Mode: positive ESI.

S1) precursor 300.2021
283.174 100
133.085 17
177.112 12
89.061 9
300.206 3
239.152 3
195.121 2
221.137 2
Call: C12H26O7, seen as [M+NH4]+; assigned to Hexaethylene glycol, OCCOCCOCCOCCOCCOCCO. (p = 0.95). It comes off at 657 s.
Peak assignments: m/z 89.061 C4H9O2+ from *CCOCCO; m/z 133.085 C6H13O3+ from *CCOCCOCCO; m/z 283.174 C12H27O7+ loss of NH3
Possible structures for C12H26O7 [M+NH4]+ (probability): Hexaethylene glycol, OCCOCCOCCOCCOCCOCCO: 95%; something else: 5%

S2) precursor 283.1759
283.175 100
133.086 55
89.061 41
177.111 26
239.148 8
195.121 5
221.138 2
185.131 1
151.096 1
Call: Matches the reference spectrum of Hexaethylene glycol. Formula C12H26O7, ion [M+H]+, structure C(COCCO)OCCOCCOCCOCCO. May be an in-source fragment of S1. It comes off at 658 s.
Peak assignments: m/z 89.061 C4H9O2+ from *CCOCCO; m/z 133.086 C6H13O3+ from *CCOCCOCCO; m/z 151.096 C6H15O4+ from *OCCOCCOCCO; m/z 177.111 C8H17O4+ from *CCOCCOCCOCCO; m/z 239.148 C10H23O6+ loss of C2H4O; m/z 283.175 C12H27O7+ precursor

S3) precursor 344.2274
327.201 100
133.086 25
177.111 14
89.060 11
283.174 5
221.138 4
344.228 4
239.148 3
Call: C14H30O8, seen as [M+NH4]+; assigned to heptaethylene glycol, OCCOCCOCCOCCOCCOCCOCCO. (p = 0.97). It comes off at 687 s.
Peak assignments: m/z 89.060 C4H9O2+ from *CCOCCO; m/z 133.086 C6H13O3+ from *CCOCCOCCO; m/z 177.111 C8H17O4+ from *CCOCCOCCOCCO; m/z 283.174 C12H27O7+ from *OCCOCCOCCOCCOCCOCCO; m/z 327.201 C14H31O8+ loss of NH3; m/z 344.228 C14H34NO8+ precursor
Possible structures for C14H30O8 [M+NH4]+ (probability): heptaethylene glycol, OCCOCCOCCOCCOCCOCCOCCO: 97%; something else: 3%

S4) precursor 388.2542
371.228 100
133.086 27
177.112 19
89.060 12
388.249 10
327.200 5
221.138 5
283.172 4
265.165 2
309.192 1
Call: C16H34O9, seen as [M+NH4]+; assigned to Octaethylene glycol, OCCOCCOCCOCCOCCOCCOCCOCCO. Likely class: Organooxygen compounds. (p = 0.91). It comes off at 713 s.
Peak assignments: m/z 89.060 C4H9O2+ from *CCOCCO; m/z 133.086 C6H13O3+ from *CCOCCOCCO; m/z 177.112 C8H17O4+ from *CCOCCOCCOCCO; m/z 327.200 C14H31O8+ from *OCCOCCOCCOCCOCCOCCOCCO; m/z 371.228 C16H35O9+ loss of NH3
Possible structures for C16H34O9 [M+NH4]+ (probability): Octaethylene glycol, OCCOCCOCCOCCOCCOCCOCCOCCO: 91%; something else: 9%

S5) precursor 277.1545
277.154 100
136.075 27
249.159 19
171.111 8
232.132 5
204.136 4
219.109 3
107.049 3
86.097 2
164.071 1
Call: Level 3: C15H20N2O3 | [M+H]+ | Cyclo(Tyr-Leu) or isomer | CC(C)CC1NC(=O)C(Cc2ccc(O)cc2)NC1=O. It comes off at 719 s.
Peak assignments: m/z 86.097 C5H12N+; m/z 107.049 C7H7O+; m/z 136.075 C8H10NO+; m/z 232.132 C14H18NO2+ loss of CH3NO; m/z 249.159 C14H21N2O2+ loss of CO; m/z 277.154 C15H21N2O3+ precursor

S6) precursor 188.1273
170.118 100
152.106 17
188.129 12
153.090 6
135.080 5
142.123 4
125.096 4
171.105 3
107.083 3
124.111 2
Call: C9H18NO3+; most likely C9H17NO3 as [M+H]+. No structure assigned. (p = 0.98). It comes off at 723 s.
Peak assignments: m/z 135.080 C9H11O+ loss of 2 H2O + NH3; m/z 152.106 C9H14NO+ loss of 2 H2O; m/z 153.090 C9H13O2+ loss of H2O + NH3; m/z 170.118 C9H16NO2+ loss of H2O; m/z 188.129 C9H18NO3+ precursor
Possible structures for C9H17NO3 [M+H]+ (probability): 8-amino-7-oxononanoic acid, CC(N)C(=O)CCCCCC(=O)O: 28%; something else: 72%

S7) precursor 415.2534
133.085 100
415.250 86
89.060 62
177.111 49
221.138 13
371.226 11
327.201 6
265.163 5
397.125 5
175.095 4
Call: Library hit: Nonaethylene glycol; C18H38O10; [M+H]+; C(COCCOCCOCCOCCOCCO)OCCOCCOCCO. It comes off at 735 s.
Peak assignments: m/z 89.060 C4H9O2+ from *CCOCCO; m/z 133.085 C6H13O3+ from *CCOCCOCCO; m/z 177.111 C8H17O4+ from *CCOCCOCCOCCO; m/z 221.138 C10H21O5+ from *CCOCCOCCOCCOCCO; m/z 265.163 C12H25O6+ from *CCOCCOCCOCCOCCOCCO; m/z 327.201 C14H31O8+ from *OCCOCCOCCOCCOCCOCCOCCO; m/z 371.226 C16H35O9+ loss of C2H4O; m/z 415.250 C18H39O10+ precursor

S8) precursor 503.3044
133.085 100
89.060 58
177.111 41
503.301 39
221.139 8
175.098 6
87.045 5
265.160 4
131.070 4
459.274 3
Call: [M+H]+, C22H46O12, C(COCCOCCOCCOCCOCCO)OCCOCCOCCOCCOCCO, undecaethylene glycol [level 2]. It comes off at 769 s.
Peak assignments: m/z 87.045 C4H7O2+; m/z 89.060 C4H9O2+ from *CCOCCO; m/z 131.070 C6H11O3+; m/z 133.085 C6H13O3+ from *CCOCCOCCO; m/z 175.098 C8H15O4+; m/z 177.111 C8H17O4+ from *CCOCCOCCOCCO; m/z 221.139 C10H21O5+ from *CCOCCOCCOCCOCCO; m/z 265.160 C19H21O+; m/z 503.301 C22H47O12+ precursor

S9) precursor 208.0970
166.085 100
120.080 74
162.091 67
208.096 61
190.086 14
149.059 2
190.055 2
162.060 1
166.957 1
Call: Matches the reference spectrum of N-acetylphenylalanine. Formula C11H13NO3, ion [M+H]+, structure CC(=O)NC(Cc1ccccc1)C(=O)O. It comes off at 773 s.
Peak assignments: m/z 120.080 C8H10N+ phenylalanine immonium; m/z 149.059 C9H9O2+ from *C(Cc1ccccc1)C(=O)O; m/z 162.091 C10H12NO+ loss of CH2O2; m/z 166.085 C9H12NO2+ loss of C2H2O; m/z 190.086 C11H12NO2+ loss of H2O; m/z 208.096 C11H14NO3+ precursor

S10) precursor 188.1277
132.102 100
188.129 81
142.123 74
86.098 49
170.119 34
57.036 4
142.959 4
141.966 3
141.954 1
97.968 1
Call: C9H18NO3+; most likely C9H17NO3 as [M+H]+. No structure assigned. (p = 0.99). It comes off at 781 s.
Peak assignments: m/z 132.102 C6H14NO2+ loss of C3H4O; m/z 142.123 C8H16NO+ loss of CH2O2; m/z 170.119 C9H16NO2+ loss of H2O; m/z 188.129 C9H18NO3+ precursor

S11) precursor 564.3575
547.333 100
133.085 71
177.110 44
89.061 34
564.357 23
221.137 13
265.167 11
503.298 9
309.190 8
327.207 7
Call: C24H50O13, seen as [M+NH4]+; assigned to dodecaethylene glycol, OCCOCCOCCOCCOCCOCCOCCOCCOCCOCCOCCOCCO. (p = 0.96). It comes off at 784 s.
Peak assignments: m/z 89.061 C4H9O2+ from *CCOCCO; m/z 133.085 C6H13O3+ from *CCOCCOCCO; m/z 221.137 C10H21O5+ from *CCOCCOCCOCCOCCO; m/z 309.190 C14H29O7+ from *CCOCCOCCOCCOCCOCCOCCO; m/z 547.333 C24H51O13+ loss of NH3; m/z 564.357 C24H54NO13+ precursor
Possible structures for C24H50O13 [M+NH4]+ (probability): dodecaethylene glycol, OCCOCCOCCOCCOCCOCCOCCOCCOCCOCCOCCOCCO: 96%; something else: 4%

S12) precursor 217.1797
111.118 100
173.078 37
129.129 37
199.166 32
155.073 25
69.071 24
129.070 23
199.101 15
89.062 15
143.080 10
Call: C12H25O3+; most likely C12H24O3 as [M+H]+. No structure assigned. (p = 0.93). It comes off at 787 s.
Peak assignments: m/z 69.071 C5H9+; m/z 111.118 C8H15+; m/z 129.129 C8H17O+ loss of C4H8O2
Possible structures for C12H24O3 [M+H]+ (probability): CC(C)C(=O)OCC(C)(C)C(O)C(C)C: 20%; 3-hydroxy-2,4,4-trimethylpentyl 2-methylpropanoate, CC(C)C(=O)OCC(C)C(O)C(C)(C)C: 3%; Propanoic acid, 2-methyl-, 2-ethyl-3-hydroxyhexyl ester, CCCC(O)C(CC)COC(=O)C(C)C: 3%; something else: 74%

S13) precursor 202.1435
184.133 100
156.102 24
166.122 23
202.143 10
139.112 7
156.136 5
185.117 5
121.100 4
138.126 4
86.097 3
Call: C10H20NO3+; most likely C10H19NO3 as [M+H]+. No structure assigned. (p = 0.90). It comes off at 798 s.
Peak assignments: m/z 139.112 C9H15O+ loss of CH5NO2; m/z 156.102 C8H14NO2+ loss of C2H6O; m/z 166.122 C10H16NO+ loss of 2 H2O; m/z 184.133 C10H18NO2+ loss of H2O; m/z 185.117 C10H17O3+ loss of NH3; m/z 202.143 C10H20NO3+ precursor
Possible structures for C10H19NO3 [M+H]+ (probability): 4-amino-5-oxodecanoic acid, CCCCCC(=O)C(N)CCC(=O)O: 24%; 8(S)-Amino-2(R)-methyl-7-oxononanoic acid, CC(N)C(=O)CCCCC(C)C(=O)O: 4%; something else: 72%

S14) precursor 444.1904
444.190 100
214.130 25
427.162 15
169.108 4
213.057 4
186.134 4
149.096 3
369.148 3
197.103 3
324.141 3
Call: C18H30N5O6S+; most likely C18H29N5O6S as [M+H]+. No structure assigned. Likely class: Carboxylic acids and derivatives. (p = 0.97). It comes off at 802 s.
Peak assignments: m/z 149.096 C10H13O+; m/z 169.108 C7H13N4O+; m/z 186.134 C7H16N5O+; m/z 214.130 C8H16N5O2+; m/z 369.148 C17H25N2O5S+ loss of CH5N3O; m/z 427.162 C18H27N4O6S+ loss of NH3; m/z 444.190 C18H30N5O6S+ precursor

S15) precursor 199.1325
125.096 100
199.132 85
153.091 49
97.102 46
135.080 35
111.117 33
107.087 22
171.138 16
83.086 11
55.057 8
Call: Composition C11H19O3+; not identified further. (p = 1.00). It comes off at 821 s.
Peak assignments: m/z 83.086 C6H11+; m/z 97.102 C7H13+; m/z 107.087 C8H11+ loss of C3H8O3; m/z 111.117 C8H15+ loss of C3H4O3; m/z 125.096 C8H13O+ loss of C3H6O2; m/z 135.080 C9H11O+ loss of C2H8O2; m/z 153.091 C9H13O2+ loss of C2H6O; m/z 171.138 C10H19O2+ loss of CO; m/z 199.132 C11H19O3+ precursor

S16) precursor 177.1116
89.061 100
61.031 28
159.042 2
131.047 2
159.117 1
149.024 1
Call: Composition C8H17O4+; not identified further. (p = 1.00). It comes off at 832 s.
Peak assignments: m/z 89.061 C4H9O2+ loss of C4H8O2

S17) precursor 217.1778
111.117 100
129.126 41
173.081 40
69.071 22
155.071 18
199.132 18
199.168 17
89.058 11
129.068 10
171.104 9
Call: C12H25O3+; most likely C12H24O3 as [M+H]+. No structure assigned. (p = 0.92). It comes off at 834 s.
Peak assignments: m/z 69.071 C5H9+; m/z 111.117 C8H15+; m/z 129.126 C8H17O+ loss of C4H8O2; m/z 199.168 C12H23O2+ loss of H2O
Possible structures for C12H24O3 [M+H]+ (probability): CC(C)C(=O)OCC(C)(C)C(O)C(C)C: 20%; 3-hydroxy-2,4,4-trimethylpentyl 2-methylpropanoate, CC(C)C(=O)OCC(C)C(O)C(C)(C)C: 3%; Propanoic acid, 2-methyl-, 2-ethyl-3-hydroxyhexyl ester, CCCC(O)C(CC)COC(=O)C(C)C: 3%; something else: 74%

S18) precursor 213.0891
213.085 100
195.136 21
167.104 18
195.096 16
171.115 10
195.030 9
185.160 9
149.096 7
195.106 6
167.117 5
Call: Not annotated. It comes off at 847 s.

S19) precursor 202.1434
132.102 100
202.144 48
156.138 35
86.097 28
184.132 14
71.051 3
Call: Composition C10H20NO3+; not identified further. Likely class: Carboxylic acids and derivatives. (p = 0.92). It comes off at 854 s.
Peak assignments: m/z 86.097 C5H12N+; m/z 132.102 C6H14NO2+ loss of C4H6O; m/z 156.138 C9H18NO+ loss of CH2O2; m/z 184.132 C10H18NO2+ loss of H2O; m/z 202.144 C10H20NO3+ precursor

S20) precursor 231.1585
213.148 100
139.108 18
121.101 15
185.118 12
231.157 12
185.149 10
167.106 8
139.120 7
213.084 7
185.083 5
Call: Composition C12H23O4+; not identified further. This ion alone may not settle the call. (p = 0.95). It comes off at 889 s.
Peak assignments: m/z 121.101 C9H13+; m/z 167.106 C10H15O2+ loss of C2H8O2; m/z 185.118 C10H17O3+ loss of C2H6O; m/z 213.148 C12H21O3+ loss of H2O; m/z 231.157 C12H23O4+ precursor

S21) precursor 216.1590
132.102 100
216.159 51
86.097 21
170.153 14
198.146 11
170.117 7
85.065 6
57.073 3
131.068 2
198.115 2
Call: C11H22NO3+; most likely C11H21NO3 as [M+H]+. No structure assigned. (p = 0.97). It comes off at 919 s.
Peak assignments: m/z 85.065 C5H9O+; m/z 86.097 C5H12N+; m/z 132.102 C6H14NO2+ loss of C5H8O; m/z 170.117 C9H16NO2+ loss of C2H6O; m/z 170.153 C10H20NO+ loss of CH2O2; m/z 216.159 C11H22NO3+ precursor
Possible structures for C11H21NO3 [M+H]+ (probability): 4-methyl-2-(3-methylbutanoylamino)pentanoic acid, CC(C)CC(=O)NC(CC(C)C)C(=O)O (in silico): 5%; 4-methyl-2-(2-methylbutanoylamino)pentanoic acid, CCC(C)C(=O)NC(CC(C)C)C(=O)O: 5%; something else: 90%

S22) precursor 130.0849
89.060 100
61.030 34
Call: Composition C6H12NO2+; not identified further. (p = 1.00). It comes off at 925 s.
Peak assignments: m/z 89.060 C4H9O2+ loss of C2H3N

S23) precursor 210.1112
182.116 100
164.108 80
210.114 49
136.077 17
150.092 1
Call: Composition C11H16NO3+; not identified further. (p = 1.00). It comes off at 932 s.
Peak assignments: m/z 164.108 C10H14NO+ loss of CH2O2; m/z 182.116 C10H16NO2+ loss of CO; m/z 210.114 C11H16NO3+ precursor

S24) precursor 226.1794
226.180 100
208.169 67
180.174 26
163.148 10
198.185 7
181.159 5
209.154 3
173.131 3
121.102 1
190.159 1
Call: Composition C13H24NO2+; not identified further. (p = 0.99). It comes off at 977 s.
Peak assignments: m/z 163.148 C12H19+ loss of CH5NO2; m/z 173.131 C13H17+ loss of 2 H2O + NH3; m/z 180.174 C12H22N+ loss of CH2O2; m/z 181.159 C12H21O+ loss of CH3NO; m/z 198.185 C12H24NO+ loss of CO; m/z 208.169 C13H22NO+ loss of H2O; m/z 209.154 C13H21O2+ loss of NH3; m/z 226.180 C13H24NO2+ precursor

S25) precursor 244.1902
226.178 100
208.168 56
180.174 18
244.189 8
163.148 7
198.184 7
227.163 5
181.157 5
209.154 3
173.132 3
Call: Composition C13H26NO3+; not identified further. (p = 1.00). It comes off at 978 s.
Peak assignments: m/z 163.148 C12H19+ loss of CH7NO3; m/z 180.174 C12H22N+ loss of CH2O2 + H2O; m/z 181.157 C12H21O+ loss of CH5NO2; m/z 198.184 C12H24NO+ loss of CH2O2; m/z 208.168 C13H22NO+ loss of 2 H2O; m/z 226.178 C13H24NO2+ loss of H2O; m/z 227.163 C13H23O3+ loss of NH3; m/z 244.189 C13H26NO3+ precursor

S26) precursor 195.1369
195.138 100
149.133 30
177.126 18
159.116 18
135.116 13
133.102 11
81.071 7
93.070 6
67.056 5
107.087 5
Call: Composition C12H19O2+; not identified further. (p = 1.00). It comes off at 987 s.
Peak assignments: m/z 81.071 C6H9+; m/z 93.070 C7H9+; m/z 133.102 C10H13+ loss of C2H6O2; m/z 135.116 C10H15+ loss of C2H4O2; m/z 149.133 C11H17+ loss of CH2O2; m/z 159.116 C12H15+ loss of 2 H2O; m/z 195.138 C12H19O2+ precursor

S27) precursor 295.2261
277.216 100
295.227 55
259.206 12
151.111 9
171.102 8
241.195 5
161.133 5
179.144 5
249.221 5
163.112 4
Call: Composition C18H31O3+; not identified further. (p = 0.99). It comes off at 987 s.
Peak assignments: m/z 151.111 C10H15O+; m/z 161.133 C12H17+; m/z 171.102 C9H15O3+; m/z 179.144 C12H19O+; m/z 241.195 C18H25+ loss of 3 H2O; m/z 249.221 C17H29O+ loss of CH2O2; m/z 259.206 C18H27O+ loss of 2 H2O; m/z 277.216 C18H29O2+ loss of H2O; m/z 295.227 C18H31O3+ precursor

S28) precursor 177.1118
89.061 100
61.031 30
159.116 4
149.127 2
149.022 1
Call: Composition C8H17O4+; not identified further. (p = 1.00). It comes off at 988 s.
Peak assignments: m/z 89.061 C4H9O2+ loss of C4H8O2

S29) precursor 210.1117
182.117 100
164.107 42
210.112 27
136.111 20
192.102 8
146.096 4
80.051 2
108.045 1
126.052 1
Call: C11H16NO3+; most likely C11H15NO3 as [M+H]+. No structure assigned. (p = 0.75). It comes off at 997 s.
Peak assignments: m/z 136.111 C9H14N+ loss of C2H2O3; m/z 164.107 C10H14NO+ loss of CH2O2; m/z 182.117 C10H16NO2+ loss of CO; m/z 192.102 C11H14NO2+ loss of H2O; m/z 210.112 C11H16NO3+ precursor

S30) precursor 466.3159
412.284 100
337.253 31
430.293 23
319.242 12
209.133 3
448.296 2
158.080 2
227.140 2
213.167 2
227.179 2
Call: Putatively glycocholic acid (C26H43NO6, [M+H]+): CC(CCC(=O)NCC(=O)O)C1CCC2C3C(O)CC4CC(O)CCC4(C)C3CC(O)C12C. It comes off at 999 s.
Peak assignments: m/z 158.080 C7H12NO3+ from *C(C)CCC(=O)NCC(=O)O; m/z 209.133 C16H17+; m/z 319.242 C24H31+; m/z 337.253 C24H33O+; m/z 412.284 C26H38NO3+ loss of 3 H2O; m/z 430.293 C26H40NO4+ loss of 2 H2O

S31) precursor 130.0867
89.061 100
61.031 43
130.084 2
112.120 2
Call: Composition C6H12NO2+; not identified further. (p = 1.00). It comes off at 1004 s.
Peak assignments: m/z 89.061 C4H9O2+ loss of C2H3N

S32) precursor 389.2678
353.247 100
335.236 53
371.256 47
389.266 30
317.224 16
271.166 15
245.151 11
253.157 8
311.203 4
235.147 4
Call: Composition C24H37O4+; not identified further. (p = 1.00). It comes off at 1028 s.
Peak assignments: m/z 311.203 C21H27O2+ loss of C3H10O2; m/z 317.224 C24H29+ loss of H8O4; m/z 335.236 C24H31O+ loss of 3 H2O; m/z 353.247 C24H33O2+ loss of 2 H2O; m/z 371.256 C24H35O3+ loss of H2O; m/z 389.266 C24H37O4+ precursor

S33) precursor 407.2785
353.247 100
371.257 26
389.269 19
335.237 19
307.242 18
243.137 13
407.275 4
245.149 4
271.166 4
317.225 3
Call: C24H38O5, [M+H]+: 3-alpha-7-beta-12-keto or an isomer (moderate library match). CC(CCC(=O)O)C1CCC2C3C(O)CC4CC(O)CCC4(C)C3CC(=O)C12C Ambiguous: 7-Ketodeoxycholic acid (CC(CCC(=O)O)C1CCC2C3C(=O)CC4CC(O)CCC4(C)C3CC(O)C12C) fits too. It comes off at 1028 s.
Peak assignments: m/z 307.242 C23H31+; m/z 317.225 C24H29+ loss of H10O5; m/z 335.237 C24H31O+ loss of H8O4; m/z 353.247 C24H33O2+ loss of 3 H2O; m/z 389.269 C24H37O4+ loss of H2O; m/z 407.275 C24H39O5+ precursor

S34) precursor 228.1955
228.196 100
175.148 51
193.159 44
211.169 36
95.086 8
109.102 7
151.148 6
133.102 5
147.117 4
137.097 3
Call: Composition C13H26NO2+; not identified further. Likely class: Fatty Acyls. (p = 1.00). It comes off at 1045 s.
Peak assignments: m/z 95.086 C7H11+; m/z 109.102 C8H13+; m/z 133.102 C10H13+ loss of C3H13NO2; m/z 147.117 C11H15+ loss of C2H11NO2; m/z 151.148 C11H19+ loss of C2H7NO2; m/z 175.148 C13H19+ loss of 2 H2O + NH3; m/z 193.159 C13H21O+ loss of H2O + NH3; m/z 211.169 C13H23O2+ loss of NH3; m/z 228.196 C13H26NO2+ precursor

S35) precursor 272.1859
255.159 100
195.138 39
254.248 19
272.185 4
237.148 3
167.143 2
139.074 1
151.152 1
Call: C14H26NO4+; most likely C14H22O4 as [M+NH4]+. No structure assigned. (p = 0.93). It comes off at 1055 s.
Peak assignments: m/z 195.138 C12H19O2+ loss of C2H7NO2; m/z 255.159 C14H23O4+ loss of NH3; m/z 272.185 C14H26NO4+ precursor

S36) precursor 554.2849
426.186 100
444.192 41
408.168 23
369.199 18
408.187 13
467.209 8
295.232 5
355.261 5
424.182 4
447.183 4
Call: No confident match or formula. It comes off at 1064 s.

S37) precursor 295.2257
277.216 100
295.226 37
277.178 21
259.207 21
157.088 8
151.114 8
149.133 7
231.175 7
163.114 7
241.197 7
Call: C18H31O3+; most likely C18H30O3 as [M+H]+. No structure assigned. (p = 0.90). It comes off at 1083 s.
Peak assignments: m/z 149.133 C11H17+; m/z 231.175 C16H23O+ loss of C2H8O2; m/z 241.197 C18H25+ loss of 3 H2O; m/z 259.207 C18H27O+ loss of 2 H2O; m/z 277.216 C18H29O2+ loss of H2O; m/z 295.226 C18H31O3+ precursor

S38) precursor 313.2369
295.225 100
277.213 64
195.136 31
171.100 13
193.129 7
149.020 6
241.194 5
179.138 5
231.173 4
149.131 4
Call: Composition C18H33O4+; not identified further. This ion alone may not settle the call. (p = 0.97). It comes off at 1086 s.
Peak assignments: m/z 149.131 C11H17+; m/z 195.136 C12H19O2+; m/z 231.173 C16H23O+ loss of C2H10O3; m/z 241.194 C18H25+ loss of H8O4; m/z 295.225 C18H31O3+ loss of H2O

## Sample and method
Acquired on: TripleTOF 5600
Sample metadata: run type: pooled QC; method: TripleTOF 5600+ positive, Phenyl-Hexyl nanoLC
Data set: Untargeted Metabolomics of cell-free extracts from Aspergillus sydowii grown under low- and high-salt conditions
